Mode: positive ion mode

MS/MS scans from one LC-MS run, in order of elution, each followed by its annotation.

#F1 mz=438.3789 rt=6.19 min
57.070 : 362 = C4H9+
71.086 : 360 = C5H11+
85.101 : 233 = C6H13+
89.060 : 999
133.086 : 675
134.089 : 48
151.097 : 57 = C6H15O4+
177.112 : 104
239.149 : 480 = C10H23O6+
240.152 : 50
421.352 : 164 = C23H49O6+ (loss of NH3)
422.355 : 51
Interpretation: Ion C23H52NO6+, likely [M+NH4]+ of C23H48O6; structure open. Class: Organooxygen compounds.
Candidates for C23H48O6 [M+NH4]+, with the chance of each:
2-[2-[2-[2-(2-tridecoxyethoxy)ethoxy]ethoxy]ethoxy]ethanol, CCCCCCCCCCCCCOCCOCCOCCOCCOCCO (0.30)
not listed (0.70)

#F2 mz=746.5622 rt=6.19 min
57.070 : 210 = C4H9+
71.086 : 248 = C5H11+
73.065 : 89 = C4H9O+
85.101 : 150 = C6H13+
87.044 : 119 = C4H7O2+
89.060 : 999 = C4H9O2+
117.091 : 85 = C6H13O2+
131.070 : 43 = C6H11O3+
133.086 : 620 = C6H13O3+
177.112 : 128 = C8H17O4+
Interpretation: Ion C37H80NO13+, likely [M+NH4]+ of C37H76O13; structure open. Class: Organooxygen compounds.
Candidates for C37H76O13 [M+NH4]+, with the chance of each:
CCCCCCCCCCCCCOCCOCCOCCOCCOCCOCCOCCOCCOCCOCCOCCOCCO (0.30)
CC(C)CCCCCCCCCCOCCOCCOCCOCCOCCOCCOCCOCCOCCOCCOCCOCCO (0.06)
not listed (0.64)

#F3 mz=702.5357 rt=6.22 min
57.070 : 229 = C4H9+
71.086 : 237 = C5H11+
73.065 : 57 = C4H9O+
85.101 : 140 = C6H13+
87.044 : 86 = C4H7O2+
89.060 : 999 = C4H9O2+
117.091 : 55 = C6H13O2+
133.086 : 414 = C6H13O3+
177.112 : 94 = C8H17O4+
Interpretation: Ion C35H76NO12+, likely [M+NH4]+ of C35H72O12; structure open.
Candidates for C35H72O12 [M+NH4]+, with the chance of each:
CCCCCCCCCCCCCOCCOCCOCCOCCOCCOCCOCCOCCOCCOCCOCCO (0.30)
CC(C)CCCCCCCCCCOCCOCCOCCOCCOCCOCCOCCOCCOCCOCCOCCO (0.08)
not listed (0.62)

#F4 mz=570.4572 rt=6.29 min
57.070 : 191 = C4H9+
71.086 : 194 = C5H11+
73.065 : 45 = C4H9O+
85.101 : 140 = C6H13+
87.044 : 52 = C4H7O2+
89.060 : 999 = C4H9O2+
90.063 : 43
133.086 : 519 = C6H13O3+
177.112 : 140 = C8H17O4+
371.228 : 64 = C16H35O9+
Interpretation: Ion C29H64NO9+, likely [M+NH4]+ of C29H60O9; structure open. Class: Organooxygen compounds.
Candidates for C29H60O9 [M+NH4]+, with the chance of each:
CCCCCCCCCCCC(C)OCCOCCOCCOCCOCCOCCOCCOCCO (0.26)
CCCCCCCCCCCCCOCCOCCOCCOCCOCCOCCOCCOCCO (0.14)
CCCCCCCCCCC(CC)OCCOCCOCCOCCOCCOCCOCCOCCO (in silico) (0.04)
CCCCCCC(CCCCCC)OCCOCCOCCOCCOCCOCCOCCOCCO (in silico) (0.03)
not listed (0.53)

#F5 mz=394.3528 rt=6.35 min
57.070 : 182 = C4H9+
71.086 : 164 = C5H11+
85.101 : 102 = C6H13+
89.060 : 999
90.063 : 42
107.070 : 69 = C4H11O3+
133.086 : 498
151.097 : 91 = C6H15O4+
177.112 : 89
195.123 : 759 = C8H19O5+
196.127 : 68
377.326 : 92 = C21H45O5+ (loss of NH3)
Interpretation: Ion C21H48NO5+, likely [M+NH4]+ of C21H44O5; structure open.
Candidates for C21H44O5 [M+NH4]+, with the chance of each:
2-[2-[2-(2-tridecoxyethoxy)ethoxy]ethoxy]ethanol, CCCCCCCCCCCCCOCCOCCOCCOCCO (0.30)
2-[2-[2-[2-(11-methyldodecoxy)ethoxy]ethoxy]ethoxy]ethanol, CC(C)CCCCCCCCCCOCCOCCOCCOCCO (0.05)
not listed (0.65)

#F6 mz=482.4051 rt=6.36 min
57.070 : 141 = C4H9+
71.086 : 128 = C5H11+
85.101 : 87 = C6H13+
89.060 : 999
90.063 : 42
133.086 : 588
177.112 : 172
283.175 : 435 = C12H27O7+
284.178 : 63
Interpretation: Ion C25H56NO7+, likely [M+NH4]+ of C25H52O7; structure open.
Candidates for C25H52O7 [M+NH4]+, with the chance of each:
CCCCCCCCCCCCCOCCOCCOCCOCCOCCOCCO (0.28)
CCCCCCCCCCCC(C)OCCOCCOCCOCCOCCOCCO (in silico) (0.06)
not listed (0.66)

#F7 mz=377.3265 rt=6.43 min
55.055 : 66 = C4H7+
57.034 : 54 = C3H5O+
57.070 : 240 = C4H9+
59.050 : 48 = C3H7O+
71.086 : 210 = C5H11+
81.078 : 51
85.065 : 68 = C5H9O+
85.101 : 149 = C6H13+
87.044 : 93 = C4H7O2+
89.060 : 999
90.063 : 65
90.977 : 253
97.065 : 160 = C6H9O+
99.044 : 104 = C5H7O2+
101.060 : 73 = C5H9O2+
106.951 : 74
107.070 : 97 = C4H11O3+
113.060 : 61 = C6H9O2+
115.076 : 58 = C6H11O2+
133.086 : 367
140.823 : 49
149.023 : 52
151.097 : 109 = C6H15O4+
177.112 : 56
184.889 : 55
195.123 : 245 = C8H19O5+
255.232 : 103
302.790 : 49
Interpretation: Ion C21H45O5+, likely [M+H]+ of C21H44O5; structure open.
Candidates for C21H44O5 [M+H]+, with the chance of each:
2-[2-[2-(2-tridecoxyethoxy)ethoxy]ethoxy]ethanol, CCCCCCCCCCCCCOCCOCCOCCOCCO (0.46)
2-[2-[2-[2-(11-methyldodecoxy)ethoxy]ethoxy]ethoxy]ethanol, CC(C)CCCCCCCCCCOCCOCCOCCOCCO (0.03)
not listed (0.51)

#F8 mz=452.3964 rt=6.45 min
57.070 : 399 = C4H9+
71.086 : 353 = C5H11+
85.101 : 271 = C6H13+
89.060 : 999
90.063 : 49
90.977 : 63
97.065 : 43 = C6H9O+
133.086 : 480
134.090 : 42
154.123 : 710 = C9H16NO+
155.126 : 103
177.112 : 58
239.149 : 295 = C10H23O6+
385.178 : 765
386.182 : 136
435.368 : 105 = C24H51O6+ (loss of NH3)
Interpretation: Composition C24H54NO6+; not identified further. Class: Organooxygen compounds.

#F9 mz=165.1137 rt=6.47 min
59.061 : 88 = C2H7N2+
83.061 : 215 = C4H7N2+ (loss of C4H6N2)
84.960 : 410
102.970 : 66
107.061 : 159 = C6H7N2+ (loss of C2H6N2)
120.081 : 619
124.087 : 999 = C6H10N3+ (loss of C2H3N)
125.071 : 109
125.090 : 40
148.087 : 206 = C8H10N3+ (loss of NH3)
165.114 : 204 = C8H13N4+ precursor
Interpretation: Composition C8H13N4+; not identified further.

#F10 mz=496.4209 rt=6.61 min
57.070 : 44 = C4H9+
89.060 : 999
90.063 : 51
133.086 : 579
134.090 : 41
177.112 : 91
283.175 : 398 = C12H27O7+
284.179 : 72
Interpretation: Ion C26H58NO7+, likely [M+NH4]+ of C26H54O7; structure open. Class: Organooxygen compounds.
Candidates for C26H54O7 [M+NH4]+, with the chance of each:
3,6,9,12,15,18-Hexaoxadotriacontan-1-ol, CCCCCCCCCCCCCCOCCOCCOCCOCCOCCOCCO (0.30)
CCCCCCCCCCCCC(C)OCCOCCOCCOCCOCCOCCO (in silico) (0.07)
not listed (0.63)

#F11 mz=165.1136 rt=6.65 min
59.061 : 118 = C2H7N2+
83.060 : 184 = C4H7N2+ (loss of C4H6N2)
84.960 : 165
107.060 : 142 = C6H7N2+ (loss of C2H6N2)
120.081 : 403
124.087 : 999 = C6H10N3+ (loss of C2H3N)
125.071 : 74
125.082 : 87 = C5H9N4+ (loss of C3H4)
148.087 : 240 = C8H10N3+ (loss of NH3)
165.114 : 274 = C8H13N4+ precursor
Interpretation: Composition C8H13N4+; not identified further.

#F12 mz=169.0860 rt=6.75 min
59.061 : 304
69.034 : 116 = C4H5O+
70.065 : 127
72.045 : 75
72.081 : 80
81.070 : 271 = C6H9+ (loss of C3H4O3)
83.061 : 111
83.086 : 113 = C6H11+ (loss of C3H2O3)
89.071 : 82
91.888 : 83
98.071 : 83
99.081 : 114 = C6H11O+ (loss of C3H2O2)
100.112 : 102
107.086 : 79 = C8H11+ (loss of CH2O3)
109.065 : 999 = C7H9O+ (loss of C2H4O2)
110.071 : 161
111.044 : 810 = C6H7O2+ (loss of C3H6O)
111.080 : 137 = C7H11O+ (loss of C2H2O2)
111.092 : 380
112.048 : 88
123.081 : 619 = C8H11O+ (loss of CH2O2)
124.087 : 135
126.103 : 102
127.076 : 440 = C7H11O2+ (loss of C2H2O)
141.066 : 72
151.076 : 317 = C9H11O2+ (loss of H2O)
152.071 : 86
169.086 : 387 = C9H13O3+ precursor
Interpretation: Ion C9H13O3+; neutral C9H12O3, RDBE 4; structure open.
